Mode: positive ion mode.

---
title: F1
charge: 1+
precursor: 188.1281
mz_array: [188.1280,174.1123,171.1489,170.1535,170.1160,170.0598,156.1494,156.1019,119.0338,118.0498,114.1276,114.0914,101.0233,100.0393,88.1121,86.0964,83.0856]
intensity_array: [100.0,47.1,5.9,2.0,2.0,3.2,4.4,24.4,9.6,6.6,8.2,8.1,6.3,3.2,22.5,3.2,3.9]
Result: C9H18NO3+; most likely C9H17NO3 as [M+H]+. No structure assigned. Retention time: 325 s.
Ranked candidates for C9H17NO3 [M+H]+: methyl 3-(3-methylbutylamino)-3-oxopropanoate, COC(=O)CC(=O)NCCC(C)C (11%); not listed (89%)
Annotated peaks: 188.1280 C9H18NO3+ precursor; 174.1123 C8H16NO3+ (loss of CH2); 156.1019 C8H14NO2+ (loss of CH4O); 118.0498 C4H8NO3+ (loss of C5H10); 114.1276 C7H16N+ (loss of C2H2O3); 114.0914 C6H12NO+ (loss of C3H6O2); 101.0233 C4H5O3+ (loss of C5H13N); 100.0393 C4H6NO2+ (loss of C5H12O); 88.1121 C5H14N+; 86.0964 C5H12N+; 83.0856 C6H11+

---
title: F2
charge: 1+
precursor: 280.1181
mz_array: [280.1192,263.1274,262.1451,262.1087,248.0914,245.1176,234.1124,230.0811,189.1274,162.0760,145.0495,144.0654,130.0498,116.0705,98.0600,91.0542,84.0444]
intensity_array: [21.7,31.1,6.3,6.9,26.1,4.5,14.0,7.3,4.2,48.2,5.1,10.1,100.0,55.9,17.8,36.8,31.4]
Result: C14H18NO5+; most likely C14H17NO5 as [M+H]+. No structure assigned. Likely class: Carboxylic acids and derivatives. Retention time: 327 s.
Ranked candidates for C14H17NO5 [M+H]+: 5-methoxy-5-oxo-2-[(2-phenylacetyl)amino]pentanoic acid, COC(=O)CCC(NC(=O)Cc1ccccc1)C(=O)O (10%); 2-[(2-phenylacetyl)amino]hexanedioic acid, O=C(O)CCCC(NC(=O)Cc1ccccc1)C(=O)O (6%); not listed (84%)
Annotated peaks: 280.1192 C14H18NO5+ precursor; 248.0914 C13H14NO4+ (loss of CH4O); 234.1124 C13H16NO3+ (loss of CH2O2); 230.0811 C13H12NO3+ (loss of CH6O2); 189.1274 C13H17O+ (loss of CHNO4); 162.0760 C6H12NO4+; 145.0495 C6H9O4+; 144.0654 C6H10NO3+; 130.0498 C5H8NO3+; 116.0705 C5H10NO2+; 98.0600 C5H8NO+; 91.0542 C7H7+; 84.0444 C4H6NO+

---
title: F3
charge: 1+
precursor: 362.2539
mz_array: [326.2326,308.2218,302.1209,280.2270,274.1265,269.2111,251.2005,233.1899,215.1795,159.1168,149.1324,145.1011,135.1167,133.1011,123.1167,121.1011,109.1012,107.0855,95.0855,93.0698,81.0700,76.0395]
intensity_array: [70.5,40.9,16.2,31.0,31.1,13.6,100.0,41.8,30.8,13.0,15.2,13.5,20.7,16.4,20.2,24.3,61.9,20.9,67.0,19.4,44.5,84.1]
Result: C18H36NO6+; most likely C18H35NO6 as [M+H]+. No structure assigned. Likely class: Carboxylic acids and derivatives. Retention time: 327 s.
Ranked candidates for C18H35NO6 [M+H]+: O=C(O)CNC(=O)CCCCCCCC(O)C(O)CCCCCCO (in silico) (16%); not listed (84%)
Annotated peaks: 326.2326 C18H32NO4+ (loss of 2 H2O); 308.2218 C18H30NO3+ (loss of 3 H2O); 280.2270 C17H30NO2+ (loss of CH6O4); 269.2111 C16H29O3+ (loss of C2H7NO3); 251.2005 C16H27O2+; 233.1899 C16H25O+; 215.1795 C16H23+; 159.1168 C12H15+; 149.1324 C11H17+; 145.1011 C11H13+; 135.1167 C10H15+; 133.1011 C10H13+; 123.1167 C9H15+; 121.1011 C9H13+; 109.1012 C8H13+; 107.0855 C8H11+; 95.0855 C7H11+; 93.0698 C7H9+; 81.0700 C6H9+; 76.0395 C2H6NO2+

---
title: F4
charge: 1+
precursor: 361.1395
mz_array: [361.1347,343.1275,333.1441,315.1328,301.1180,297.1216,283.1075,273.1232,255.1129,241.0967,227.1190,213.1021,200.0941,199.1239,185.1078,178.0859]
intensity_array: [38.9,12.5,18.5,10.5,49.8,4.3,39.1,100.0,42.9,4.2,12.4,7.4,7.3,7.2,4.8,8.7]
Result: C18H21N2O6+; most likely C18H20N2O6 as [M+H]+. No structure assigned. Retention time: 328 s.
Ranked candidates for C18H20N2O6 [M+H]+: CC1=C(CCC(=O)O)C(=Cc2[nH]c(C=O)c(C)c2CCC(=O)O)NC1=O (in silico) (9%); Cc1c(-c2[nH]c(C=O)c(CCC(=O)O)c2C)[nH]c(C=O)c1CCC(=O)O (in silico) (3%); Cc1c(C=O)[nH]c(-c2[nH]c(C=O)c(C)c2CCC(=O)O)c1CCC(=O)O (in silico) (3%); not listed (85%)
Annotated peaks: 343.1275 C18H19N2O5+ (loss of H2O); 333.1441 C17H21N2O5+ (loss of CO); 315.1328 C17H19N2O4+ (loss of CH2O2); 301.1180 C16H17N2O4+ (loss of C2H4O2); 283.1075 C16H15N2O3+ (loss of C2H6O3); 273.1232 C15H17N2O3+ (loss of C3H4O3); 255.1129 C15H15N2O2+; 241.0967 C14H13N2O2+; 213.1021 C13H13N2O+; 199.1239 C13H15N2+; 185.1078 C12H13N2+; 178.0859 C10H12NO2+

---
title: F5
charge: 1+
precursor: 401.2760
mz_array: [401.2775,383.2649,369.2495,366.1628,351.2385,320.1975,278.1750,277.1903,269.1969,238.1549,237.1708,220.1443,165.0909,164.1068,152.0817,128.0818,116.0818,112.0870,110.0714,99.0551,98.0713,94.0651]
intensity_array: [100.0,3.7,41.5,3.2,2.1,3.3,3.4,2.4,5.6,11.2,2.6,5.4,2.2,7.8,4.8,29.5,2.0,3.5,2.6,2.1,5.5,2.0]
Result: C19H37N4O5+; most likely C19H36N4O5 as [M+H]+. No structure assigned. Retention time: 329 s.
Annotated peaks: 401.2775 C19H37N4O5+ precursor; 383.2649 C19H35N4O4+ (loss of H2O); 369.2495 C18H33N4O4+ (loss of CH4O); 351.2385 C18H31N4O3+ (loss of CH6O2); 320.1975 C17H26N3O3+ (loss of C2H11NO2); 278.1750 C16H24NO3+; 277.1903 C16H25N2O2+; 269.1969 C13H25N4O2+; 238.1549 C12H20N3O2+; 237.1708 C12H21N4O+; 220.1443 C12H18N3O+; 165.0909 C10H13O2+; 164.1068 C10H14NO+; 152.0817 C7H10N3O+; 128.0818 C5H10N3O+; 116.0818 C4H10N3O+; 112.0870 C5H10N3+; 110.0714 C5H8N3+; 99.0551 C4H7N2O+; 98.0713 C4H8N3+; 94.0651 C6H8N+

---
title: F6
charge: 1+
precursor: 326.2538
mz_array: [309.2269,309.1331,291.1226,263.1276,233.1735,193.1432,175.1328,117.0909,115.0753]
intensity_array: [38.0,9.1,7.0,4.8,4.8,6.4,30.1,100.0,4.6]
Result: C15H36NO6+; most likely C15H32O6 as [M+NH4]+. No structure assigned. Likely class: Organooxygen compounds. Retention time: 329 s.
Annotated peaks: 309.2269 C15H33O6+ (loss of NH3); 193.1432 C9H21O4+; 175.1328 C9H19O3+; 117.0909 C6H13O2+; 115.0753 C6H11O2+

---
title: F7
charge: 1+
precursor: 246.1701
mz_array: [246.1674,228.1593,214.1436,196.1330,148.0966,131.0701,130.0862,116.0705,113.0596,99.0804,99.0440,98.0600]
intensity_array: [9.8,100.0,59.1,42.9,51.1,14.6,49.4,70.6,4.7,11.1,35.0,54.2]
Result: Ion formula C12H24NO4+; adduct and structure open. Retention time: 329 s.
Annotated peaks: 246.1674 C12H24NO4+ precursor; 228.1593 C12H22NO3+ (loss of H2O); 214.1436 C11H20NO3+ (loss of CH4O); 196.1330 C11H18NO2+ (loss of CH6O2); 148.0966 C6H14NO3+ (loss of C6H10O); 131.0701 C6H11O3+; 130.0862 C6H12NO2+; 116.0705 C5H10NO2+; 113.0596 C6H9O2+; 99.0804 C6H11O+; 99.0440 C5H7O2+; 98.0600 C5H8NO+

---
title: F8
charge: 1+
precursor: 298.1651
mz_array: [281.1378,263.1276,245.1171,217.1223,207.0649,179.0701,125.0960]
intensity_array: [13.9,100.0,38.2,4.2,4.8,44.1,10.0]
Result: C15H24NO5+; most likely C15H20O5 as [M+NH4]+. No structure assigned. Retention time: 330 s.
Annotated peaks: 281.1378 C15H21O5+ (loss of NH3); 263.1276 C15H19O4+ (loss of H2O + NH3); 245.1171 C15H17O3+ (loss of 2 H2O + NH3); 217.1223 C14H17O2+ (loss of CH7NO3); 179.0701 C10H11O3+; 125.0960 C8H13O+

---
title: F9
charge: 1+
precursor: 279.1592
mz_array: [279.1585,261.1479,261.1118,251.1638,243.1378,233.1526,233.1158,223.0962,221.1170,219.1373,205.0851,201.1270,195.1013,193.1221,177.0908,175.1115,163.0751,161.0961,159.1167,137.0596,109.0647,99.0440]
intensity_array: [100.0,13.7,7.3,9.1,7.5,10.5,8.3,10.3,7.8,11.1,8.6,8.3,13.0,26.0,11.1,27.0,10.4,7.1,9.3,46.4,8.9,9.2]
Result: Formula only (level 4): ion C16H23O4+; adduct uncertain. Retention time: 330 s.
Annotated peaks: 279.1585 C16H23O4+ precursor; 261.1479 C16H21O3+ (loss of H2O); 251.1638 C15H23O3+ (loss of CO); 243.1378 C16H19O2+ (loss of 2 H2O); 233.1526 C15H21O2+ (loss of CH2O2); 223.0962 C12H15O4+ (loss of C4H8); 221.1170 C13H17O3+ (loss of C3H6O); 219.1373 C14H19O2+ (loss of C2H4O2); 205.0851 C12H13O3+ (loss of C4H10O); 201.1270 C14H17O+ (loss of C2H6O3); 195.1013 C11H15O3+ (loss of C5H8O); 193.1221 C12H17O2+ (loss of C4H6O2); 177.0908 C11H13O2+; 175.1115 C12H15O+; 163.0751 C10H11O2+; 161.0961 C11H13O+; 159.1167 C12H15+; 137.0596 C8H9O2+; 109.0647 C7H9O+; 99.0440 C5H7O2+

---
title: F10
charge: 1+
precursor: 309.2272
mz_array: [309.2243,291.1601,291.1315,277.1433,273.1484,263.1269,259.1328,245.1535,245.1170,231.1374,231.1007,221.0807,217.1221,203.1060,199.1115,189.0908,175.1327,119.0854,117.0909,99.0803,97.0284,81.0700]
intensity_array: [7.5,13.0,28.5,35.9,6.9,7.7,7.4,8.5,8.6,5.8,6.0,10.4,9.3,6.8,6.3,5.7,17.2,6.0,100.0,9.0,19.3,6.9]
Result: C15H33O6+; most likely C15H32O6 as [M+H]+. No structure assigned. Retention time: 331 s.
Annotated peaks: 309.2243 C15H33O6+ precursor; 175.1327 C9H19O3+; 119.0854 C9H11+; 117.0909 C6H13O2+; 99.0803 C6H11O+; 97.0284 C5H5O2+; 81.0700 C6H9+

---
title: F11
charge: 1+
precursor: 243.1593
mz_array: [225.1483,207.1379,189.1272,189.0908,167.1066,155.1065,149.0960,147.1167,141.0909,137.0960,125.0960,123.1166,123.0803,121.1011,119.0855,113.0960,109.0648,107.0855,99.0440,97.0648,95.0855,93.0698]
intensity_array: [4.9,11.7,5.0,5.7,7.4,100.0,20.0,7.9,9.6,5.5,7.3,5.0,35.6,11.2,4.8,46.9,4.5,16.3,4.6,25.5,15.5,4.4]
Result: C13H23O4+; most likely C13H22O4 as [M+H]+. No structure assigned. Retention time: 331 s.
Annotated peaks: 225.1483 C13H21O3+ (loss of H2O); 207.1379 C13H19O2+ (loss of 2 H2O); 189.1272 C13H17O+ (loss of 3 H2O); 167.1066 C10H15O2+ (loss of C3H8O2); 155.1065 C9H15O2+ (loss of C4H8O2); 149.0960 C10H13O+ (loss of C3H10O3); 147.1167 C11H15+ (loss of C2H8O4); 141.0909 C8H13O2+; 137.0960 C9H13O+; 125.0960 C8H13O+; 123.1166 C9H15+; 123.0803 C8H11O+; 121.1011 C9H13+; 119.0855 C9H11+; 113.0960 C7H13O+; 109.0648 C7H9O+; 107.0855 C8H11+; 99.0440 C5H7O2+; 97.0648 C6H9O+; 95.0855 C7H11+; 93.0698 C7H9+

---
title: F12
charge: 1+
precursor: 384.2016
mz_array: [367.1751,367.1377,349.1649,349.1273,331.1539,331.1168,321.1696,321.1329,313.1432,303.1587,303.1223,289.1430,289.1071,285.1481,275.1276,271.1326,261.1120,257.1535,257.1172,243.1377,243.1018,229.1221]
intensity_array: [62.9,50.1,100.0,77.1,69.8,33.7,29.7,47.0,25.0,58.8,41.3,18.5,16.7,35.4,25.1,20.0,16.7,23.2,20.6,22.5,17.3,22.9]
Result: C19H30NO7+; most likely C19H26O7 as [M+NH4]+. No structure assigned. Retention time: 332 s.
Annotated peaks: 367.1751 C19H27O7+ (loss of NH3); 349.1649 C19H25O6+ (loss of H2O + NH3); 331.1539 C19H23O5+ (loss of 2 H2O + NH3); 321.1696 C18H25O5+ (loss of CH5NO2); 321.1329 C17H21O6+ (loss of C2H9NO); 313.1432 C19H21O4+ (loss of H9NO3); 303.1587 C18H23O4+ (loss of CH7NO3); 303.1223 C17H19O5+ (loss of C2H11NO2); 289.1430 C17H21O4+ (loss of C2H9NO3); 289.1071 C16H17O5+ (loss of C3H13NO2); 285.1481 C18H21O3+ (loss of CH9NO4); 275.1276 C16H19O4+; 271.1326 C17H19O3+; 257.1535 C17H21O2+; 257.1172 C16H17O3+; 243.1377 C16H19O2+

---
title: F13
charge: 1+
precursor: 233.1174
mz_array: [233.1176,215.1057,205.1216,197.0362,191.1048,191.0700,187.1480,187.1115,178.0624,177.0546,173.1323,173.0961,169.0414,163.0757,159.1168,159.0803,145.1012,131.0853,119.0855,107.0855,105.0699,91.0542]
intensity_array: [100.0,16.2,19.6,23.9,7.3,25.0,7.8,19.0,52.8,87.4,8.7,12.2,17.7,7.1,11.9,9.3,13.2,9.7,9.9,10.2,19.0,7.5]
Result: Ion formula C14H17O3+; adduct and structure open. Retention time: 333 s.
Annotated peaks: 233.1176 C14H17O3+ precursor; 215.1057 C14H15O2+ (loss of H2O); 205.1216 C13H17O2+ (loss of CO); 191.0700 C11H11O3+ (loss of C3H6); 187.1115 C13H15O+ (loss of CH2O2); 178.0624 C10H10O3+•; 177.0546 C10H9O3+ (loss of C4H8); 173.0961 C12H13O+ (loss of C2H4O2); 163.0757 C10H11O2+ (loss of C4H6O); 159.1168 C12H15+ (loss of C2H2O3); 159.0803 C11H11O+ (loss of C3H6O2); 145.1012 C11H13+ (loss of C3H4O3); 131.0853 C10H11+; 119.0855 C9H11+; 107.0855 C8H11+; 105.0699 C8H9+; 91.0542 C7H7+

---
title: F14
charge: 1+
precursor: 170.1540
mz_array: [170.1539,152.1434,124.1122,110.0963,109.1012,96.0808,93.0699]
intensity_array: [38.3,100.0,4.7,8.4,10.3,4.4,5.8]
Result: Ion formula C10H20NO+; adduct and structure open. Retention time: 334 s.
Annotated peaks: 170.1539 C10H20NO+ precursor; 152.1434 C10H18N+ (loss of H2O); 124.1122 C8H14N+ (loss of C2H6O); 110.0963 C7H12N+ (loss of C3H8O); 109.1012 C8H13+ (loss of C2H7NO); 96.0808 C6H10N+ (loss of C4H10O); 93.0699 C7H9+ (loss of C3H11NO)

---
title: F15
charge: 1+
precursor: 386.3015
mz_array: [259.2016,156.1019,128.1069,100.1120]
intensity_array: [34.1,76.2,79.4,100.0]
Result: C20H40N3O4+; most likely C20H39N3O4 as [M+H]+. No structure assigned. Likely class: Carboxylic acids and derivatives. Retention time: 335 s.
Annotated peaks: 259.2016 C13H27N2O3+; 156.1019 C8H14NO2+; 128.1069 C7H14NO+; 100.1120 C6H14N+

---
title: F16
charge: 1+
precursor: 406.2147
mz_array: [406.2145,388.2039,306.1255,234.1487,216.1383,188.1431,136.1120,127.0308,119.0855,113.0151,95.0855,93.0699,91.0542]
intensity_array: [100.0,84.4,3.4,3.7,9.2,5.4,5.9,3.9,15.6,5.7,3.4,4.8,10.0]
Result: C23H33ClNO3+; most likely C23H32ClNO3 as [M+H]+. No structure assigned. Retention time: 336 s.
Ranked candidates for C23H32ClNO3 [M+H]+: halichlorine, CC1C=CC(O)C=C(Cl)CCOC(=O)C2=CCC3CCCC4(CCCC14)N3C2 (19%); not listed (81%)
Annotated peaks: 406.2145 C23H33ClNO3+ precursor; 388.2039 C23H31ClNO2+ (loss of H2O); 306.1255 C17H21ClNO2+; 234.1487 C14H20NO2+; 216.1383 C14H18NO+; 188.1431 C13H18N+; 136.1120 C9H14N+; 127.0308 C7H8Cl+; 119.0855 C9H11+; 113.0151 C6H6Cl+; 95.0855 C7H11+; 93.0699 C7H9+; 91.0542 C7H7+

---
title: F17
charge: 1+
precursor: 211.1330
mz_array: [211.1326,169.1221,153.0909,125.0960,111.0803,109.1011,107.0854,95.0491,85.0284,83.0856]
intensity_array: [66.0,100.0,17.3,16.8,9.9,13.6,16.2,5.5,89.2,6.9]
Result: Ion formula C12H19O3+; adduct and structure open. Retention time: 337 s.
Annotated peaks: 211.1326 C12H19O3+ precursor; 169.1221 C10H17O2+ (loss of C2H2O); 153.0909 C9H13O2+ (loss of C3H6O); 125.0960 C8H13O+ (loss of C4H6O2); 111.0803 C7H11O+; 109.1011 C8H13+; 107.0854 C8H11+; 95.0491 C6H7O+; 85.0284 C4H5O2+; 83.0856 C6H11+

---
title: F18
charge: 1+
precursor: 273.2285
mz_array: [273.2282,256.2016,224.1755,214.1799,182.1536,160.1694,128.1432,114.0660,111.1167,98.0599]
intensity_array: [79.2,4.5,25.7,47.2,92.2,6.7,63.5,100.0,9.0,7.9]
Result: C13H29N4O2+; most likely C13H28N4O2 as [M+H]+. No structure assigned. Retention time: 337 s.
Annotated peaks: 273.2282 C13H29N4O2+ precursor; 256.2016 C13H26N3O2+ (loss of NH3); 224.1755 C12H22N3O+ (loss of CH7NO); 214.1799 C12H24NO2+ (loss of CH5N3); 182.1536 C11H20NO+ (loss of C2H9N3O); 160.1694 C9H22NO+; 128.1432 C8H18N+; 114.0660 C4H8N3O+; 111.1167 C8H15+; 98.0599 C5H8NO+

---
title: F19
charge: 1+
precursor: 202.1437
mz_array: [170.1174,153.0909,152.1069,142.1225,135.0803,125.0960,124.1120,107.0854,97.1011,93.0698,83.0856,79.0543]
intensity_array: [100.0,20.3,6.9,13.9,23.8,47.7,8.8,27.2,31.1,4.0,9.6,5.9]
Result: Ion formula C10H20NO3+; adduct and structure open. Likely class: Fatty Acyls. Retention time: 337 s.
Annotated peaks: 170.1174 C9H16NO2+ (loss of CH4O); 153.0909 C9H13O2+ (loss of CH7NO); 152.1069 C9H14NO+ (loss of CH6O2); 142.1225 C8H16NO+ (loss of C2H4O2); 135.0803 C9H11O+ (loss of CH9NO2); 125.0960 C8H13O+ (loss of C2H7NO2); 124.1120 C8H14N+ (loss of C2H6O3); 107.0854 C8H11+ (loss of C2H9NO3); 97.1011 C7H13+; 93.0698 C7H9+; 83.0856 C6H11+; 79.0543 C6H7+

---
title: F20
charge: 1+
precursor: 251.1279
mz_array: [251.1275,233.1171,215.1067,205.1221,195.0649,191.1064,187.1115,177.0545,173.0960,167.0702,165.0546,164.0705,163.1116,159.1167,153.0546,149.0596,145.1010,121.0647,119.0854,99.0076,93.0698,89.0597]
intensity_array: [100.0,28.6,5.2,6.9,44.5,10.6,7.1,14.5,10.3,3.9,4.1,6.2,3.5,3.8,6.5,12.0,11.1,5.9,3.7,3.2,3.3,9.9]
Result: C14H19O4+; most likely C14H18O4 as [M+H]+. No structure assigned. Retention time: 338 s.
Annotated peaks: 251.1275 C14H19O4+ precursor; 233.1171 C14H17O3+ (loss of H2O); 215.1067 C14H15O2+ (loss of 2 H2O); 205.1221 C13H17O2+ (loss of CH2O2); 195.0649 C10H11O4+ (loss of C4H8); 191.1064 C12H15O2+ (loss of C2H4O2); 187.1115 C13H15O+ (loss of CH2O2 + H2O); 177.0545 C10H9O3+ (loss of C4H10O); 173.0960 C12H13O+ (loss of C2H6O3); 167.0702 C9H11O3+ (loss of C5H8O); 165.0546 C9H9O3+ (loss of C5H10O); 163.1116 C11H15O+ (loss of C3H4O3); 159.1167 C12H15+ (loss of C2H4O4); 153.0546 C8H9O3+ (loss of C6H10O); 149.0596 C9H9O2+; 145.1010 C11H13+; 121.0647 C8H9O+; 119.0854 C9H11+; 99.0076 C4H3O3+; 93.0698 C7H9+

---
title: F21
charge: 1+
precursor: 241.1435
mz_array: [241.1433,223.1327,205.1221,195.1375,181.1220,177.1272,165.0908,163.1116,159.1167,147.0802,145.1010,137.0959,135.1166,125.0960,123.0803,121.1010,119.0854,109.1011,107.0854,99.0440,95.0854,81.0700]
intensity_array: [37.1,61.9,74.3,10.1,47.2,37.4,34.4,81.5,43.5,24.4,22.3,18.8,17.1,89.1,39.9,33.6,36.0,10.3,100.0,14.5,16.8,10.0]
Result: C13H21O4+; most likely C13H20O4 as [M+H]+. No structure assigned. Retention time: 338 s.
Annotated peaks: 241.1433 C13H21O4+ precursor; 223.1327 C13H19O3+ (loss of H2O); 205.1221 C13H17O2+ (loss of 2 H2O); 195.1375 C12H19O2+ (loss of CH2O2); 181.1220 C11H17O2+ (loss of C2H4O2); 177.1272 C12H17O+ (loss of CH2O2 + H2O); 165.0908 C10H13O2+ (loss of C3H8O2); 163.1116 C11H15O+ (loss of C2H6O3); 159.1167 C12H15+ (loss of CH6O4); 147.0802 C10H11O+ (loss of C3H10O3); 145.1010 C11H13+ (loss of C2H8O4); 137.0959 C9H13O+; 135.1166 C10H15+; 125.0960 C8H13O+; 123.0803 C8H11O+; 121.1010 C9H13+; 119.0854 C9H11+; 109.1011 C8H13+; 107.0854 C8H11+; 99.0440 C5H7O2+; 95.0854 C7H11+; 81.0700 C6H9+

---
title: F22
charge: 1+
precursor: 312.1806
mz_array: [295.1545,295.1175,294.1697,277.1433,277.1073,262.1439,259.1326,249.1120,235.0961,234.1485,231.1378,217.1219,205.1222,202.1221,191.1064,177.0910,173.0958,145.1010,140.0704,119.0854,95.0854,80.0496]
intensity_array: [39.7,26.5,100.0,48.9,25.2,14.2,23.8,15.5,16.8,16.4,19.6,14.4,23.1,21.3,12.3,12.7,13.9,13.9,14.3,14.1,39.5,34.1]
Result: Precursor ion composition C16H26NO5+; no structure assigned. Retention time: 338 s.
Annotated peaks: 295.1545 C16H23O5+ (loss of NH3); 294.1697 C16H24NO4+ (loss of H2O); 277.1433 C16H21O4+ (loss of H2O + NH3); 262.1439 C15H20NO3+ (loss of CH6O2); 259.1326 C16H19O3+ (loss of 2 H2O + NH3); 249.1120 C14H17O4+ (loss of C2H9NO); 235.0961 C13H15O4+ (loss of C3H11NO); 234.1485 C14H20NO2+ (loss of C2H6O3); 231.1378 C15H19O2+ (loss of CH7NO3); 217.1219 C14H17O2+ (loss of C2H9NO3); 205.1222 C13H17O2+; 202.1221 C13H16NO+; 191.1064 C12H15O2+; 177.0910 C11H13O2+; 145.1010 C11H13+; 140.0704 C7H10NO2+; 119.0854 C9H11+; 95.0854 C7H11+; 80.0496 C5H6N+

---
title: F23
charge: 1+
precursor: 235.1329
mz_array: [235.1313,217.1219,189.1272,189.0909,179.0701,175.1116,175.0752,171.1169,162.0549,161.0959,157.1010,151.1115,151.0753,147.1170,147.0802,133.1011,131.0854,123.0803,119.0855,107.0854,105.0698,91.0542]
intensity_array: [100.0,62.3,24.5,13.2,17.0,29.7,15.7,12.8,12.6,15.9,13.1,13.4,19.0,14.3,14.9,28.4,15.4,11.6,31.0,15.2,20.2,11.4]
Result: Ion formula C14H19O3+; adduct and structure open. Retention time: 339 s.
Annotated peaks: 235.1313 C14H19O3+ precursor; 217.1219 C14H17O2+ (loss of H2O); 189.1272 C13H17O+ (loss of CH2O2); 189.0909 C12H13O2+ (loss of C2H6O); 179.0701 C10H11O3+ (loss of C4H8); 175.1116 C12H15O+ (loss of C2H4O2); 175.0752 C11H11O2+ (loss of C3H8O); 171.1169 C13H15+ (loss of CH2O2 + H2O); 161.0959 C11H13O+ (loss of C3H6O2); 157.1010 C12H13+ (loss of C2H6O3); 151.1115 C10H15O+ (loss of C4H4O2); 151.0753 C9H11O2+ (loss of C5H8O); 147.1170 C11H15+ (loss of C3H4O3); 147.0802 C10H11O+ (loss of C4H8O2); 133.1011 C10H13+; 131.0854 C10H11+; 123.0803 C8H11O+; 119.0855 C9H11+; 107.0854 C8H11+; 105.0698 C8H9+; 91.0542 C7H7+

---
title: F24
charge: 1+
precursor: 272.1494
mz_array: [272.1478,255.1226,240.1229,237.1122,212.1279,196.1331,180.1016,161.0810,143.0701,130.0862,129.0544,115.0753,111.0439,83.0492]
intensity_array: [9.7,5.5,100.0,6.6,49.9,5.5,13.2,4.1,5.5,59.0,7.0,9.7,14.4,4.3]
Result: Ion formula C13H22NO5+; adduct and structure open. Retention time: 340 s.
Annotated peaks: 272.1478 C13H22NO5+ precursor; 255.1226 C13H19O5+ (loss of NH3); 240.1229 C12H18NO4+ (loss of CH4O); 237.1122 C13H17O4+ (loss of H2O + NH3); 212.1279 C11H18NO3+ (loss of C2H4O2); 196.1331 C11H18NO2+ (loss of C2H4O3); 180.1016 C10H14NO2+ (loss of C3H8O3); 161.0810 C7H13O4+; 143.0701 C7H11O3+; 130.0862 C6H12NO2+; 129.0544 C6H9O3+; 115.0753 C6H11O2+; 111.0439 C6H7O2+; 83.0492 C5H7O+

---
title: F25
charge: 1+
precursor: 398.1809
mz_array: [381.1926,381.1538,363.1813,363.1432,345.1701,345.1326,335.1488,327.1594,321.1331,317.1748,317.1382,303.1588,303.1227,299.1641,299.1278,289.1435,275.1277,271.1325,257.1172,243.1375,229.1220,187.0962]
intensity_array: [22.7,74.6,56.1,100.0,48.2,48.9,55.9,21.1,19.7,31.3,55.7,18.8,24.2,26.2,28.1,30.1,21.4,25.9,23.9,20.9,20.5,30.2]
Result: C19H28NO8+; most likely C19H24O8 as [M+NH4]+. No structure assigned. Retention time: 342 s.
Annotated peaks: 381.1538 C19H25O8+ (loss of NH3); 363.1432 C19H23O7+ (loss of H2O + NH3); 345.1326 C19H21O6+ (loss of 2 H2O + NH3); 335.1488 C18H23O6+ (loss of CH5NO2); 321.1331 C17H21O6+ (loss of C2H7NO2); 317.1382 C18H21O5+ (loss of CH7NO3); 303.1588 C18H23O4+ (loss of CH5NO4); 303.1227 C17H19O5+ (loss of C2H9NO3); 299.1278 C18H19O4+ (loss of CH9NO4); 289.1435 C17H21O4+; 275.1277 C16H19O4+; 271.1325 C17H19O3+; 257.1172 C16H17O3+; 243.1375 C16H19O2+; 229.1220 C15H17O2+; 187.0962 C9H15O4+

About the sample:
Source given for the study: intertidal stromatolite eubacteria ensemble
MS platform: Q Exactive
Method: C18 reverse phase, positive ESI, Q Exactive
Site: S9
Material: pool water (dissolved organic matter)
Setting: marine water
Study: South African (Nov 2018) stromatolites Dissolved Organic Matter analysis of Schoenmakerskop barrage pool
